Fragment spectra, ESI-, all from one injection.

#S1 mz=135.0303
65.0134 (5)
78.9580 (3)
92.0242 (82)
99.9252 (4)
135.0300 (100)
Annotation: Fragment formulas: 92.0242 C4H2N3-, 65.0134 C3HN2-. Ion formula C5H3N4O-; adduct and structure open. tR 130 s. CE 40.

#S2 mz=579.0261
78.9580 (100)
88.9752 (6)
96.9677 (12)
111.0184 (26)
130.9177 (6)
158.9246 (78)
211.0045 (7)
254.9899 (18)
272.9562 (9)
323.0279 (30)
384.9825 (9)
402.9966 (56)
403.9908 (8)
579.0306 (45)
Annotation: Diagnostic: 78.9580 metaphosphate. Level 2: Uridine 5'-diphosphoglucuronic acid | C15H22N2O18P2 | [M-H]- | O=C(O)C1OC(OP(=O)(O)OP(=O)(O)OCC2OC(n3ccc(=O)[nH]c3=O)C(O)C2O)C(O)C(O)C1O Stereochemistry is not determined. Class: Pyrimidine nucleotides. tR 131 s. CE 40.

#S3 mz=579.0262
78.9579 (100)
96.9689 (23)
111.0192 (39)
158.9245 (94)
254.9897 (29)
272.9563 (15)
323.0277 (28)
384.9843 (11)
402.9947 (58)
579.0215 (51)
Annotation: [M-H]- of Uridine 5'-diphosphoglucuronic acid (C15H22N2O18P2); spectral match. O=C(O)C1OC(OP(=O)(O)OP(=O)(O)OCC2OC(n3ccc(=O)[nH]c3=O)C(O)C2O)C(O)C(O)C1O Stereochemistry is not determined. Belongs to Nucleosides, nucleotides, and analogues / Pyrimidine nucleotides. tR 146 s. CE 40.

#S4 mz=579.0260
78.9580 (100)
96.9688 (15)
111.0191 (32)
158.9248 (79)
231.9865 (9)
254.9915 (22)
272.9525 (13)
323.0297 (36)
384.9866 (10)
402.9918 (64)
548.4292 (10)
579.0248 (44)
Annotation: [M-H]-, C15H22N2O18P2, O=C(O)C1OC(OP(=O)(O)OP(=O)(O)OCC2OC(n3ccc(=O)[nH]c3=O)C(O)C2O)C(O)C(O)C1O, Uridine 5'-diphosphoglucuronic acid [level 2] Isomers are not excluded. Compound class: Pyrimidine nucleotides. tR 143 s. CE 40.

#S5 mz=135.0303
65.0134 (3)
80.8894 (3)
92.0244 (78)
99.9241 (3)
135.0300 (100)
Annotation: Ion formula C5H3N4O-; adduct and structure open. tR 133 s. CE 40.

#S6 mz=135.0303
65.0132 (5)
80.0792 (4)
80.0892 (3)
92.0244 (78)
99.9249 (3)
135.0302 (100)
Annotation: Peaks explained: 92.0244 C4H2N3-, 65.0132 C3HN2-. Ion formula C5H3N4O-; adduct and structure open. tR 127 s. CE 40.

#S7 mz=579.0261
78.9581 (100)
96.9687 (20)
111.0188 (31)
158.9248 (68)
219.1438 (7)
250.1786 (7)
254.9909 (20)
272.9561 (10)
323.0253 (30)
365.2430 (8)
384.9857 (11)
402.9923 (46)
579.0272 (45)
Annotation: Fragments: 402.9923 C9H13N2O12P2-, 78.9581 O3P-. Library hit: Uridine 5'-diphosphoglucuronic acid; C15H22N2O18P2; [M-H]-; O=C(O)C1OC(OP(=O)(O)OP(=O)(O)OCC2OC(n3ccc(=O)[nH]c3=O)C(O)C2O)C(O)C(O)C1O. Stereochemistry is not determined. (Pyrimidine nucleotides). tR 137 s. CE 40.

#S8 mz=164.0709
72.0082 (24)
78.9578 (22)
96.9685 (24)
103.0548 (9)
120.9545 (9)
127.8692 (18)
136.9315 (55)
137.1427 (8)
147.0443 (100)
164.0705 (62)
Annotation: Best structure, with high confidence: Phenylalanine, NC(Cc1ccccc1)C(=O)O (C9H11NO2, [M-H]-). Likely class: Carboxylic acids and derivatives. tR 135 s. CE 40.
Candidates for C9H11NO2 [M-H]-, with the chance of each: Phenylalanine, NC(Cc1ccccc1)C(=O)O (99%) | not listed (1%)

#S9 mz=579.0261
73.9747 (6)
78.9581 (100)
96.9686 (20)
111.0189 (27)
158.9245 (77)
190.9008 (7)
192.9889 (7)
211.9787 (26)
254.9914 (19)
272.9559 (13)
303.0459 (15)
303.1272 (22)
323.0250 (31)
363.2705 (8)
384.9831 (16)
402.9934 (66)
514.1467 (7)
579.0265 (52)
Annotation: [M-H]- of Uridine 5'-diphosphoglucuronic acid (C15H22N2O18P2); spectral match. O=C(O)C1OC(OP(=O)(O)OP(=O)(O)OCC2OC(n3ccc(=O)[nH]c3=O)C(O)C2O)C(O)C(O)C1O Stereochemistry is not determined. Belongs to Nucleosides, nucleotides, and analogues / Pyrimidine nucleotides. tR 134 s. CE 40.

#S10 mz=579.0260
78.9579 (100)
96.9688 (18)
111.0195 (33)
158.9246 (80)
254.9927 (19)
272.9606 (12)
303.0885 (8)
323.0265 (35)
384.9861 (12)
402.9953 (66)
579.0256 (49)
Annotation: Neutral formula C15H22N2O18P2 ([M-H]-); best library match Uridine 5'-diphosphoglucuronic acid, SMILES O=C(O)C1OC(OP(=O)(O)OP(=O)(O)OCC2OC(n3ccc(=O)[nH]c3=O)C(O)C2O)C(O)C(O)C1O. Isomers are not excluded. Compound class: Pyrimidine nucleotides. tR 140 s. CE 40.

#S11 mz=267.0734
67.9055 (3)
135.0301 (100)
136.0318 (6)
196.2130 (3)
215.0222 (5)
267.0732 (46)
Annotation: C10H11N4O5-; most likely C10H12N4O5 as [M-H]-. No structure assigned. tR 138 s. CE 40.
Candidates for C10H12N4O5 [M-H]-, with the chance of each: Inosine, O=c1nc[nH]c2c1ncn2C1OC(CO)C(O)C1O (38%) | Allopurinol riboside, OCC1OC(n2ncc3c(O)ncnc32)C(O)C1O (15%) | not listed (47%)

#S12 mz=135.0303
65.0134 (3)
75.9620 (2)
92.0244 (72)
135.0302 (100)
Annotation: Ion formula C5H3N4O-; adduct and structure open. tR 140 s. CE 40.

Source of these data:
Species: Homo sapiens
Acquired on: Thermo Orbitrap Exploris 120
Sample: method: negative ion mode, C18; material: whole blood; chromatography: Reversed phase; ACQUITY UPLC BEH C18 (100 x 2.1mm,1.7um)
Data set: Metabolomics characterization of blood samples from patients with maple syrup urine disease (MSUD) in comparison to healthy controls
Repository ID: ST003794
